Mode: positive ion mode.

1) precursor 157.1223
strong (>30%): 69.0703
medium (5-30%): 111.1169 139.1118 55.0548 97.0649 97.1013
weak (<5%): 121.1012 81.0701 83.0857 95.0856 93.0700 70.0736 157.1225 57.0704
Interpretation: Likely formula C9H16O2 ([M+H]+, ion C9H17O2+). Likely class: Lactones. Eluted at 3.1 min.
Peak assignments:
  55.0548 = C4H7+
  69.0703 = C5H9+
  81.0701 = C6H9+
  97.0649 = C6H9O+
  97.1013 = C7H13+
  111.1169 = C8H15+
  139.1118 = C9H15O+
  157.1225 = precursor
Ranked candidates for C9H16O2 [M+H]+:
  5% Delta-nonalactone, CCCCC1CCCC(=O)O1
  4% 5-butan-2-yl-3-methyloxolan-2-one, CCC(C)C1CC(C)C(=O)O1
  4% 3-methyl-6-propyloxan-2-one, CCCC1CCC(C)C(=O)O1
  4% 7-ethyl-3-methyloxepan-2-one, CCC1CCCC(C)C(=O)O1
  83% other

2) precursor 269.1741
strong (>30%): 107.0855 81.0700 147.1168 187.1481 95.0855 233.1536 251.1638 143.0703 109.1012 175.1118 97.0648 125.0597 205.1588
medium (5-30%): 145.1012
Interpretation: Composition C15H25O4+; not identified further. Eluted at 3.1 min.
Peak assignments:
  81.0700 = C6H9+
  95.0855 = C7H11+
  97.0648 = C6H9O+
  107.0855 = C8H11+
  109.1012 = C8H13+
  125.0597 = C7H9O2+
  143.0703 = C7H11O3+
  145.1012 = C11H13+
  147.1168 = C11H15+
  175.1118 = C12H15O+
  187.1481 = C14H19+
  205.1588 = C14H21O+
  233.1536 = C15H21O2+
  251.1638 = C15H23O3+

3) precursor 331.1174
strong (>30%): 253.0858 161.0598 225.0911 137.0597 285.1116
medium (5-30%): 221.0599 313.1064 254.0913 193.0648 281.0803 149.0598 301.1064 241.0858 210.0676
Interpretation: Likely formula C18H18O6 ([M+H]+, ion C18H19O6+). Eluted at 3.2 min.
Peak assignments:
  137.0597 = C8H9O2+
  149.0598 = C9H9O2+
  161.0598 = C10H9O2+
  193.0648 = C14H9O+
  221.0599 = C15H9O2+
  225.0911 = C15H13O2+
  241.0858 = C15H13O3+
  253.0858 = C16H13O3+
  281.0803 = C17H13O4+
  285.1116 = C17H17O4+
  301.1064 = C17H17O5+
  313.1064 = C18H17O5+
Ranked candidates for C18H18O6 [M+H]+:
  34% Ficusal, COc1cc(C2Oc3c(OC)cc(C=O)cc3C2CO)ccc1O
  5% COc1cc(O)cc(C2Oc3c(OC)cc(C=O)cc3C2CO)c1
  5% 3,4-bis(4-hydroxy-3-methoxyphenyl)oxolan-2-one, COc1cc(C2COC(=O)C2c2ccc(O)c(OC)c2)ccc1O
  56% other

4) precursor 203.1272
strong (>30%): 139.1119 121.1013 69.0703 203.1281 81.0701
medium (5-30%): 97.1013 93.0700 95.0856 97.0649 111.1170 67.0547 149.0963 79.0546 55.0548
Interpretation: Putatively Sebacic acid (C10H18O4, [M+H]+): O=C(O)CCCCCCCCC(=O)O. Eluted at 3.2 min.
Peak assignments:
  55.0548 = C4H7+
  67.0547 = C5H7+
  69.0703 = C5H9+
  79.0546 = C6H7+
  81.0701 = C6H9+
  93.0700 = C7H9+
  95.0856 = C7H11+
  97.0649 = C6H9O+
  97.1013 = C7H13+
  111.1170 = C8H15+
  139.1119 = C9H15O+
  149.0963 = C10H13O+
  203.1281 = precursor

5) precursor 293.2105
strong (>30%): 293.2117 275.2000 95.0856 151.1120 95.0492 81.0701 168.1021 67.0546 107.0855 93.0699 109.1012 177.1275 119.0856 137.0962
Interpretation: Composition C18H29O3+; not identified further. Likely class: Fatty Acyls. Eluted at 3.2 min.
Peak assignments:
  67.0546 = C5H7+
  81.0701 = C6H9+
  93.0699 = C7H9+
  95.0492 = C6H7O+
  95.0856 = C7H11+
  107.0855 = C8H11+
  109.1012 = C8H13+
  119.0856 = C9H11+
  137.0962 = C9H13O+
  151.1120 = C10H15O+
  177.1275 = C12H17O+
  275.2000 = C18H27O2+
  293.2117 = precursor

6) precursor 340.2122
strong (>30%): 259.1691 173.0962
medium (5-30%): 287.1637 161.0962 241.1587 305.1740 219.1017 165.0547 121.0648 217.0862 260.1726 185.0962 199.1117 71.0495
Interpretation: Likely formula C18H26O5 ([M+NH4]+, ion C18H30NO5+). Eluted at 3.2 min.
Peak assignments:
  71.0495 = C4H7O+
  121.0648 = C8H9O+
  161.0962 = C11H13O+
  165.0547 = C9H9O3+
  173.0962 = C12H13O+
  185.0962 = C13H13O+
  241.1587 = C17H21O+
  259.1691 = C17H23O2+
  287.1637 = C18H23O3+
  305.1740 = C18H25O4+

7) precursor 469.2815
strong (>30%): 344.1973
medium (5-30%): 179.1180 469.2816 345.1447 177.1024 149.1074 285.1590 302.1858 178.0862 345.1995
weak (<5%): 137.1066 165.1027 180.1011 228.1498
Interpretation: Unassigned. Eluted at 3.2 min.

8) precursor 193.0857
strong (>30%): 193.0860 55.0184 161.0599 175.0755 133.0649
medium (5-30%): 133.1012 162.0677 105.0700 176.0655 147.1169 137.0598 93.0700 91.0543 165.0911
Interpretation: Composition C11H13O3+; not identified further. Eluted at 3.2 min.
Peak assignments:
  55.0184 = C3H3O+
  91.0543 = C7H7+
  93.0700 = C7H9+
  105.0700 = C8H9+
  133.0649 = C9H9O+
  137.0598 = C8H9O2+
  161.0599 = C10H9O2+
  162.0677 = C10H10O2+•
  165.0911 = C10H13O2+
  175.0755 = C11H11O2+
  193.0860 = precursor

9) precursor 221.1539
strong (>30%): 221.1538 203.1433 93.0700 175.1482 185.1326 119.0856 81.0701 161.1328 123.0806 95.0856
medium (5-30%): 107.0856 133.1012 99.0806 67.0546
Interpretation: Composition C14H21O2+; not identified further. Eluted at 3.3 min.
Peak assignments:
  67.0546 = C5H7+
  81.0701 = C6H9+
  93.0700 = C7H9+
  95.0856 = C7H11+
  99.0806 = C6H11O+
  107.0856 = C8H11+
  119.0856 = C9H11+
  123.0806 = C8H11O+
  133.1012 = C10H13+
  161.1328 = C12H17+
  175.1482 = C13H19+
  185.1326 = C14H17+
  203.1433 = C14H19O+
  221.1538 = precursor

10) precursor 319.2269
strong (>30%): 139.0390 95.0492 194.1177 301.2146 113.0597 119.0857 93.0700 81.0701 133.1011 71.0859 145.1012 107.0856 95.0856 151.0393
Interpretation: Composition C20H31O3+; not identified further. Eluted at 3.3 min.
Peak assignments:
  71.0859 = C5H11+
  81.0701 = C6H9+
  93.0700 = C7H9+
  95.0492 = C6H7O+
  95.0856 = C7H11+
  107.0856 = C8H11+
  113.0597 = C6H9O2+
  119.0857 = C9H11+
  133.1011 = C10H13+
  139.0390 = C7H7O3+
  145.1012 = C11H13+
  151.0393 = C8H7O3+
  301.2146 = C20H29O2+
Ranked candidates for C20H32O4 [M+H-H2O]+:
  5% Prostaglandin A1, CCCCCC(O)C=CC1C=CC(=O)C1CCCCCCC(=O)O
  95% other

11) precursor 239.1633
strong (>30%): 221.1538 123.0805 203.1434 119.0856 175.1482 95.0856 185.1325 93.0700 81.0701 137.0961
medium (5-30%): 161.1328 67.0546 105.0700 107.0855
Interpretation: Composition C14H23O3+; not identified further. Eluted at 3.3 min.
Peak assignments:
  67.0546 = C5H7+
  81.0701 = C6H9+
  93.0700 = C7H9+
  95.0856 = C7H11+
  105.0700 = C8H9+
  107.0855 = C8H11+
  119.0856 = C9H11+
  123.0805 = C8H11O+
  137.0961 = C9H13O+
  161.1328 = C12H17+
  175.1482 = C13H19+
  185.1325 = C14H17+
  203.1434 = C14H19O+
  221.1538 = C14H21O2+

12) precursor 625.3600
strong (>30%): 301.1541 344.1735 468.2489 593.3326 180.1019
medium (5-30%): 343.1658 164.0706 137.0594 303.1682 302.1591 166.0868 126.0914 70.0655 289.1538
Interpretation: Likely formula C34H48N4O7 ([M+H]+, ion C34H49N4O7+). Likely class: Tetrapyrroles and derivatives. Eluted at 3.3 min.
Peak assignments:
  70.0655 = C4H8N+
  126.0914 = C7H12NO+
  137.0594 = C8H9O2+
  164.0706 = C9H10NO2+
  166.0868 = C9H12NO2+
  180.1019 = C10H14NO2+
  289.1538 = C16H21N2O3+
  301.1541 = C17H21N2O3+
  343.1658 = C19H23N2O4+
  344.1735 = C19H24N2O4+•
  468.2489 = C26H34N3O5+
  593.3326 = C33H45N4O6+

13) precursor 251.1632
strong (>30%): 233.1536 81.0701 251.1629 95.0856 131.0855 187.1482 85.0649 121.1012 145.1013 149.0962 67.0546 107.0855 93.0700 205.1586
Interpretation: Composition C15H23O3+; not identified further. Eluted at 3.3 min.
Peak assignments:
  67.0546 = C5H7+
  81.0701 = C6H9+
  85.0649 = C5H9O+
  93.0700 = C7H9+
  95.0856 = C7H11+
  107.0855 = C8H11+
  131.0855 = C10H11+
  145.1013 = C11H13+
  149.0962 = C10H13O+
  187.1482 = C14H19+
  205.1586 = C14H21O+
  233.1536 = C15H21O2+
  251.1629 = precursor

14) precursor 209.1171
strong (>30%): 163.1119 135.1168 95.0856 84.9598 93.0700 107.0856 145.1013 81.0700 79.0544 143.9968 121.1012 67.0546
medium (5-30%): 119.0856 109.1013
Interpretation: Composition C12H17O3+; not identified further. Eluted at 3.4 min.
Peak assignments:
  67.0546 = C5H7+
  79.0544 = C6H7+
  81.0700 = C6H9+
  93.0700 = C7H9+
  95.0856 = C7H11+
  107.0856 = C8H11+
  109.1013 = C8H13+
  119.0856 = C9H11+
  135.1168 = C10H15+
  145.1013 = C11H13+
  163.1119 = C11H15O+

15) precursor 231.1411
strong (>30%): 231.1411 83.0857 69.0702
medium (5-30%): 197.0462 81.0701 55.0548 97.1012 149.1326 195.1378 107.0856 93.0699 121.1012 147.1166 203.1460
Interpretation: Composition C12H23O2S+; not identified further. Eluted at 3.4 min.
Peak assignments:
  55.0548 = C4H7+
  69.0702 = C5H9+
  81.0701 = C6H9+
  83.0857 = C6H11+
  93.0699 = C7H9+
  97.1012 = C7H13+
  107.0856 = C8H11+
  147.1166 = C11H15+
  149.1326 = C11H17+
  195.1378 = C12H19O2+
  203.1460 = C11H23OS+
  231.1411 = precursor

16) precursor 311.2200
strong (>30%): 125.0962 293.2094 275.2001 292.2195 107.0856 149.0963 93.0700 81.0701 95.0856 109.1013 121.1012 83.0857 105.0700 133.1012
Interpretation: Composition C18H31O4+; not identified further. Likely class: Fatty Acyls. Eluted at 3.4 min.
Peak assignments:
  81.0701 = C6H9+
  83.0857 = C6H11+
  93.0700 = C7H9+
  95.0856 = C7H11+
  105.0700 = C8H9+
  107.0856 = C8H11+
  109.1013 = C8H13+
  125.0962 = C8H13O+
  133.1012 = C10H13+
  149.0963 = C10H13O+
  275.2001 = C18H27O2+

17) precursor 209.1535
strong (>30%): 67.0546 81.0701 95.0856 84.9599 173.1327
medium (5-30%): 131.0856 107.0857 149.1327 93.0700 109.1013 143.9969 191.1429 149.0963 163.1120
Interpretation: Composition C13H21O2+; not identified further. Eluted at 3.4 min.
Peak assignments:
  67.0546 = C5H7+
  81.0701 = C6H9+
  93.0700 = C7H9+
  95.0856 = C7H11+
  107.0857 = C8H11+
  109.1013 = C8H13+
  131.0856 = C10H11+
  149.0963 = C10H13O+
  149.1327 = C11H17+
  163.1120 = C11H15O+
  173.1327 = C13H17+
  191.1429 = C13H19O+

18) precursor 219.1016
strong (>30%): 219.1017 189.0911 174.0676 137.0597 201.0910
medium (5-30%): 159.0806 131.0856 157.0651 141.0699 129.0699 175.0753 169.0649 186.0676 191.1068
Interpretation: Composition C13H15O3+; not identified further. Eluted at 3.4 min.
Peak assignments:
  129.0699 = C10H9+
  131.0856 = C10H11+
  137.0597 = C8H9O2+
  141.0699 = C11H9+
  157.0651 = C11H9O+
  159.0806 = C11H11O+
  169.0649 = C12H9O+
  174.0676 = C11H10O2+•
  175.0753 = C11H11O2+
  186.0676 = C12H10O2+•
  189.0911 = C12H13O2+
  191.1068 = C12H15O2+
  201.0910 = C13H13O2+
  219.1017 = precursor

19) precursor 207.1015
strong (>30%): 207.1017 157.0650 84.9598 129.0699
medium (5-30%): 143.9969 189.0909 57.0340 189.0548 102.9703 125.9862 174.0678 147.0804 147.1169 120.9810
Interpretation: Composition C12H15O3+; not identified further. Eluted at 3.5 min.
Peak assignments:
  57.0340 = C3H5O+
  129.0699 = C10H9+
  147.0804 = C10H11O+
  157.0650 = C11H9O+
  189.0909 = C12H13O2+
  207.1017 = precursor

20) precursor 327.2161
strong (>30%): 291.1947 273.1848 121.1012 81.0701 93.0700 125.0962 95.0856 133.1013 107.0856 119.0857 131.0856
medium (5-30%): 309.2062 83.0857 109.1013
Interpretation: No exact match. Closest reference: FA 18:2;O3 ([M+H-H2O]+ 311.2217), shifted by +15.9949 (+O). (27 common, 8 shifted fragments) Ion formula C18H31O5+. Probably an extra oxygen (hydroxylated or oxidized form); the site is not known. The formula is firmer than the structure. Eluted at 3.6 min.
Peak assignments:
  81.0701 = C6H9+
  83.0857 = C6H11+
  93.0700 = C7H9+
  95.0856 = C7H11+
  107.0856 = C8H11+
  109.1013 = C8H13+
  119.0857 = C9H11+
  125.0962 = C8H13O+
  131.0856 = C10H11+
  133.1013 = C10H13+
  273.1848 = C18H25O2+
  291.1947 = C18H27O3+
  309.2062 = C18H29O4+

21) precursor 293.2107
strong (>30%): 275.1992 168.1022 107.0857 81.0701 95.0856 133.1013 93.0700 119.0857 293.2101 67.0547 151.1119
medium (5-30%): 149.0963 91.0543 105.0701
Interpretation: Composition C18H29O3+; not identified further. Likely class: Fatty Acyls. Eluted at 3.6 min.
Peak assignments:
  67.0547 = C5H7+
  81.0701 = C6H9+
  91.0543 = C7H7+
  93.0700 = C7H9+
  95.0856 = C7H11+
  105.0701 = C8H9+
  107.0857 = C8H11+
  119.0857 = C9H11+
  133.1013 = C10H13+
  149.0963 = C10H13O+
  151.1119 = C10H15O+
  275.1992 = C18H27O2+
  293.2101 = precursor

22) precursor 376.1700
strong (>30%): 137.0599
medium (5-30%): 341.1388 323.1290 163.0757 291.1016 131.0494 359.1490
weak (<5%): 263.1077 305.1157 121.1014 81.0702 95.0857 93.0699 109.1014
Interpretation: Unknown. Eluted at 3.6 min.

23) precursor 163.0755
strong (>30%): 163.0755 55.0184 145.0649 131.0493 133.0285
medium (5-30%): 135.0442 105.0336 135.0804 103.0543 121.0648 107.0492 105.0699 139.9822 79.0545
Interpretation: Composition C10H11O2+; not identified further. Eluted at 3.6 min.
Peak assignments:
  55.0184 = C3H3O+
  79.0545 = C6H7+
  103.0543 = C8H7+
  105.0336 = C7H5O+
  105.0699 = C8H9+
  107.0492 = C7H7O+
  121.0648 = C8H9O+
  131.0493 = C9H7O+
  133.0285 = C8H5O2+
  135.0442 = C8H7O2+
  135.0804 = C9H11O+
  145.0649 = C10H9O+
  163.0755 = precursor

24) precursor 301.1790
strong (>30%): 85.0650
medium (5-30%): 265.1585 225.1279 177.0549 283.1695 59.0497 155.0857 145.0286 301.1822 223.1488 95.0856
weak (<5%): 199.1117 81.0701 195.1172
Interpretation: Precursor ion composition C19H25O3+; no structure assigned. Eluted at 3.6 min.
Peak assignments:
  59.0497 = C3H7O+
  81.0701 = C6H9+
  85.0650 = C5H9O+
  95.0856 = C7H11+
  145.0286 = C9H5O2+
  155.0857 = C12H11+
  177.0549 = C10H9O3+
  195.1172 = C15H15+
  199.1117 = C14H15O+
  223.1488 = C17H19+
  225.1279 = C16H17O+
  265.1585 = C19H21O+
  283.1695 = C19H23O2+
  301.1822 = precursor

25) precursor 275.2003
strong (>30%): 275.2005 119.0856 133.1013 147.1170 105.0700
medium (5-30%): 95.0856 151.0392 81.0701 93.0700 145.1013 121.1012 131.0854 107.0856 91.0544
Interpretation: Composition C18H27O2+; not identified further. Likely class: Fatty Acyls. Eluted at 3.7 min.
Peak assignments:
  81.0701 = C6H9+
  91.0544 = C7H7+
  93.0700 = C7H9+
  95.0856 = C7H11+
  105.0700 = C8H9+
  107.0856 = C8H11+
  119.0856 = C9H11+
  131.0854 = C10H11+
  133.1013 = C10H13+
  145.1013 = C11H13+
  147.1170 = C11H15+
  275.2005 = precursor

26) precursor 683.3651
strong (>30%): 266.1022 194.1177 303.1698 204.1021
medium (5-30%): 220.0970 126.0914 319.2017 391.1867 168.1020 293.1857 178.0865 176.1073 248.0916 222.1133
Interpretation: Not annotated. Eluted at 3.7 min.

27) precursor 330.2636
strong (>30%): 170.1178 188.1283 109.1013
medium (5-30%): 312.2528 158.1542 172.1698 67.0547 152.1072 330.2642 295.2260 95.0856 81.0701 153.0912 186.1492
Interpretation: Likely formula C18H35NO4 ([M+H]+, ion C18H36NO4+). Eluted at 3.7 min.
Peak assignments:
  67.0547 = C5H7+
  81.0701 = C6H9+
  95.0856 = C7H11+
  109.1013 = C8H13+
  152.1072 = C9H14NO+
  153.0912 = C9H13O2+
  158.1542 = C9H20NO+
  170.1178 = C9H16NO2+
  172.1698 = C10H22NO+
  186.1492 = C10H20NO2+
  188.1283 = C9H18NO3+
  295.2260 = C18H31O3+
  312.2528 = C18H34NO3+
  330.2642 = precursor

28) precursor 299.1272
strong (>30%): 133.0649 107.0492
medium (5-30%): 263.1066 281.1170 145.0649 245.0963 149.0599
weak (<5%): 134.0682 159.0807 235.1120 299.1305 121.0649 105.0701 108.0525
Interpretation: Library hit: Enterolactone; C18H18O4; [M+H]+; O=C1OCC(Cc2cccc(O)c2)C1Cc1cccc(O)c1. Belongs to Lignans, neolignans and related compounds / Furanoid lignans. Eluted at 3.7 min.
Peak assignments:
  105.0701 = C8H9+
  107.0492 = C7H7O+
  121.0649 = C8H9O+
  133.0649 = C9H9O+
  145.0649 = C10H9O+
  149.0599 = C9H9O2+
  159.0807 = C11H11O+
  235.1120 = C17H15O+
  245.0963 = C18H13O+
  263.1066 = C18H15O2+
  281.1170 = C18H17O3+
  299.1305 = precursor

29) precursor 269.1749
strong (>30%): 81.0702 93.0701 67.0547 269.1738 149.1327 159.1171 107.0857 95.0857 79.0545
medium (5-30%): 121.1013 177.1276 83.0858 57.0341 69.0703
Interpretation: Composition C15H25O4+; not identified further. Eluted at 3.7 min.
Peak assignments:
  57.0341 = C3H5O+
  67.0547 = C5H7+
  69.0703 = C5H9+
  79.0545 = C6H7+
  81.0702 = C6H9+
  83.0858 = C6H11+
  93.0701 = C7H9+
  95.0857 = C7H11+
  107.0857 = C8H11+
  149.1327 = C11H17+
  159.1171 = C12H15+
  177.1276 = C12H17O+
  269.1738 = precursor

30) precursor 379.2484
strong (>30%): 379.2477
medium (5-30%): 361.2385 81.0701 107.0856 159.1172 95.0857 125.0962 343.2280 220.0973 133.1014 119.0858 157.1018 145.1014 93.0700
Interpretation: Likely formula C22H34O5 ([M+H]+, ion C22H35O5+). Eluted at 3.8 min.
Peak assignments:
  81.0701 = C6H9+
  93.0700 = C7H9+
  95.0857 = C7H11+
  107.0856 = C8H11+
  119.0858 = C9H11+
  125.0962 = C8H13O+
  133.1014 = C10H13+
  145.1014 = C11H13+
  157.1018 = C12H13+
  159.1172 = C12H15+
  343.2280 = C22H31O3+
  361.2385 = C22H33O4+
  379.2477 = precursor
Ranked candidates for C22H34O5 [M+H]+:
  7% CC(=O)OCC1=CC(=O)CC2C1(C)CCC(C)C2(C)CCC(C)CC(=O)O
  4% Pleuromutilin, C=CC1(C)CC(OC(=O)CO)C2(C)C(C)CCC3(CCC(=O)C32)C(C)C1O
  89% other

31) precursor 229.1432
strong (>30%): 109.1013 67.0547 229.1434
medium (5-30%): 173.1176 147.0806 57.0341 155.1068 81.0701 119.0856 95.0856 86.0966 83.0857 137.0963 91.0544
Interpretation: Likely formula C12H20O4 ([M+H]+, ion C12H21O4+). Eluted at 3.8 min.
Peak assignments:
  57.0341 = C3H5O+
  67.0547 = C5H7+
  81.0701 = C6H9+
  83.0857 = C6H11+
  91.0544 = C7H7+
  95.0856 = C7H11+
  109.1013 = C8H13+
  119.0856 = C9H11+
  137.0963 = C9H13O+
  147.0806 = C10H11O+
  155.1068 = C9H15O2+
  173.1176 = C9H17O3+
  229.1434 = precursor

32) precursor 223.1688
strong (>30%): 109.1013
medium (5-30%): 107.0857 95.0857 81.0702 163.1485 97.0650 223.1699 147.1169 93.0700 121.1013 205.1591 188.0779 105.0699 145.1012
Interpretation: Composition C14H23O2+; not identified further. Eluted at 3.8 min.
Peak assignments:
  81.0702 = C6H9+
  93.0700 = C7H9+
  95.0857 = C7H11+
  97.0650 = C6H9O+
  105.0699 = C8H9+
  107.0857 = C8H11+
  109.1013 = C8H13+
  145.1012 = C11H13+
  147.1169 = C11H15+
  163.1485 = C12H19+
  205.1591 = C14H21O+
  223.1699 = precursor

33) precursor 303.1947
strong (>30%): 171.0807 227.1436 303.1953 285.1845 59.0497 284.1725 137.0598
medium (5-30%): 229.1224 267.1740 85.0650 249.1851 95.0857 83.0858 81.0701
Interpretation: Composition C19H27O3+; not identified further. Eluted at 3.8 min.
Peak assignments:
  59.0497 = C3H7O+
  81.0701 = C6H9+
  83.0858 = C6H11+
  85.0650 = C5H9O+
  95.0857 = C7H11+
  137.0598 = C8H9O2+
  171.0807 = C12H11O+
  227.1436 = C16H19O+
  229.1224 = C15H17O2+
  249.1851 = C16H25O2+
  267.1740 = C19H23O+
  285.1845 = C19H25O2+
  303.1953 = precursor

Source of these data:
Species: Homo sapiens
MS platform: Q Exactive
Preparation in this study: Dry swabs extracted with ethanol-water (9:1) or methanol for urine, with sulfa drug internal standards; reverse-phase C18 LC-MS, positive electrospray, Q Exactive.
Sample metadata: extract: ethanol-water (9:1); material: feces; method: C18 positive ESI, Q Exactive; clinical group: healthy
Data set: Amerindians UrbanizationGradient
